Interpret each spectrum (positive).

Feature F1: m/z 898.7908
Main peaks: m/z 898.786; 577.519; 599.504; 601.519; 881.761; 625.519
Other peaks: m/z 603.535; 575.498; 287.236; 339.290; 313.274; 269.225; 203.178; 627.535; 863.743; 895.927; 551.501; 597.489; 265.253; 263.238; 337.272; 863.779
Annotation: Lipid: TG 54:5 (C57H100O6, [M+NH4]+). Sum composition; the individual chains are not resolved. RT 622 s.

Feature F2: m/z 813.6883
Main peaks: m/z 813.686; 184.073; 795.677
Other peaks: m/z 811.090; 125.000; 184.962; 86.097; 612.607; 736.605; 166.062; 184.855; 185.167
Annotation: Fragments: 795.677 C47H92N2O5P+, 184.073 C5H15NO4P+. [M+H]+ of SM 42:2;O2, C47H93N2O6P (rule-based lipid annotation). RT 466 s.

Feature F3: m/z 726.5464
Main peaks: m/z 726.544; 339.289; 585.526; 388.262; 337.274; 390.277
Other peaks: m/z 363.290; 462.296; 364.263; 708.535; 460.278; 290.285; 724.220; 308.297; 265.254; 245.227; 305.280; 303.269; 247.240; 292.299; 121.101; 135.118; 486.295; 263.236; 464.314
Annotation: Fragments: 585.526 C39H69O3+, 339.289 C21H39O3+, 337.274 C21H37O3+. C41H77NO7P+; most likely C41H76NO7P as [M+H]+. No structure assigned. Likely class: Glycerophospholipids. RT 417 s.

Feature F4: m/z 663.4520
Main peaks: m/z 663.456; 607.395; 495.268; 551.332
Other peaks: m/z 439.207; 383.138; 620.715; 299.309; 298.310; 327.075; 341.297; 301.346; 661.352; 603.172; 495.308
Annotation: [M+H]+ of Tris(2,4-di-tert-butylphenyl)phosphate (C42H63O4P); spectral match. CC(C)(C)c1cc(C(C)(C)C)ccc1OP(=O)(Oc1ccc(C(C)(C)C)cc1C(C)(C)C)Oc1ccc(C(C)(C)C)cc1C(C)(C)C. (Organic phosphoric acids and derivatives). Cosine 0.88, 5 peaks. RT 690 s.

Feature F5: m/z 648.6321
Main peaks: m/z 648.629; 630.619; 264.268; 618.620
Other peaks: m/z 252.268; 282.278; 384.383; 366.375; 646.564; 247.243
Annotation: Cer 18:1;O2/24:1, C42H81NO3, [M+H]+; ceramide by its class-specific fragments. Double-bond positions are not determined. RT 493 s.

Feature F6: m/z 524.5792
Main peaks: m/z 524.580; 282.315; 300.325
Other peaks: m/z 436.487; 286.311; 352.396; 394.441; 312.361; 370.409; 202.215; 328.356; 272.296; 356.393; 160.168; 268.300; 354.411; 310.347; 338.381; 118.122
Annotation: Assigned ions: 436.487 C30H62N+, 300.325 C19H42NO+, 286.311 C18H40NO+, 282.315 C19H40N+. Ion formula C35H74NO+; adduct and structure open. RT 636 s.
Ranked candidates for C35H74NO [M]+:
  dihexadecyl-(2-hydroxyethyl)-methylazanium, CCCCCCCCCCCCCCCC[N+](C)(CCO)CCCCCCCCCCCCCCCC, p=0.06
  CCCCCCCCCCCCCCCCC[N+](C)(O)CCCCCCCCCCCCCCCCC (in silico), p=0.04
  something else, p=0.90

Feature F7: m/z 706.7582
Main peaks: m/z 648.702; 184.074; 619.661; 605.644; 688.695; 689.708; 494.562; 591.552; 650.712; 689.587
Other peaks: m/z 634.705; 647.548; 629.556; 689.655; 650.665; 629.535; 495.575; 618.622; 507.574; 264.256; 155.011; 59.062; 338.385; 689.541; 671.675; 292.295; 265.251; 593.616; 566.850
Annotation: No confident match or formula. RT 583 s.

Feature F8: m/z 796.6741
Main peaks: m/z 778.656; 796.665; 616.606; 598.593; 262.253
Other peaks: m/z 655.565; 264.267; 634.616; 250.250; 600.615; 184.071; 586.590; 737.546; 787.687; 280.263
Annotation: Peaks explained: 778.656 C47H88NO7+, 616.606 C41H78NO2+. C47H90NO8+; most likely C47H89NO8 as [M+H]+. No structure assigned. Likely class: Sphingolipids. RT 461 s.

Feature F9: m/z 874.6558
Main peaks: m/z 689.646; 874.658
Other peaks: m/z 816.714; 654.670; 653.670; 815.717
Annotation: Level 3: PS 42:1 | C48H92NO10P | [M+H]+. RT 510 s.

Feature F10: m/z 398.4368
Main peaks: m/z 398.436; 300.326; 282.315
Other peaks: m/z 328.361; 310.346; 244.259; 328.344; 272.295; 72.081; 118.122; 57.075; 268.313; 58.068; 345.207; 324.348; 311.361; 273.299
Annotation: Ion formula C26H56NO+; adduct and structure open. RT 554 s.

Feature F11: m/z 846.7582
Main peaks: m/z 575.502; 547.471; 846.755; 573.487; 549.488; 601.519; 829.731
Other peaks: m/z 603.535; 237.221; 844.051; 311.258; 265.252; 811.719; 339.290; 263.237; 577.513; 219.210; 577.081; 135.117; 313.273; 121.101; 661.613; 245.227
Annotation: Level 3: TG 50:3 | C53H96O6 | [M+NH4]+. Only the total of carbons and double bonds is known. RT 606 s.

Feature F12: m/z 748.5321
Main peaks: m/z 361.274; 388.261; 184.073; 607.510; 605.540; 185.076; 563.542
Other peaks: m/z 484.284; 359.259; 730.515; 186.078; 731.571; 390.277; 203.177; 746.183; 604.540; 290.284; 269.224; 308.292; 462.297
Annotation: Fragments: 361.274 C23H37O3+, 184.073 C5H15NO4P+. Ion formula C43H75NO7P+; adduct and structure open. Likely class: Glycerophospholipids. RT 382 s.

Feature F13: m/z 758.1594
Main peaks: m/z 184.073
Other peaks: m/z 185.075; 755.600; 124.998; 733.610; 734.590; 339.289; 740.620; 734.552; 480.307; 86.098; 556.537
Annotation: No confident match or formula. RT 402 s.

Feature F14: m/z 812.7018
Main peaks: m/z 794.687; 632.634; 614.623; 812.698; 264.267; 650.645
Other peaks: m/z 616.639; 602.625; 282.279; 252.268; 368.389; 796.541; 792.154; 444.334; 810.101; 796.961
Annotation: Ion formula C48H94NO8+; adduct and structure open. Likely class: Sphingolipids. RT 501 s.

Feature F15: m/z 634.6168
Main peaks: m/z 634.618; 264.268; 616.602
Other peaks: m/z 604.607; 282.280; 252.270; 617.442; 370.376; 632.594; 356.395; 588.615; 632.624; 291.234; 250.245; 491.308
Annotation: Peaks explained: 616.602 C41H78NO2+, 264.268 C18H34N+. Level 3: Cer 18:1;O2/23:1 | C41H79NO3 | [M+H]+. RT 480 s.

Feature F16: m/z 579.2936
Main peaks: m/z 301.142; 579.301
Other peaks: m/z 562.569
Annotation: Ion formula C32H44NaO8+; adduct and structure open. RT 524 s.

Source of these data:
Sample origin: Mus musculus
Sample: treatment: high-fat diet, diet reversed to control; time: 24 weeks of age; strain: C57BL/6; material: sciatic nerve
Data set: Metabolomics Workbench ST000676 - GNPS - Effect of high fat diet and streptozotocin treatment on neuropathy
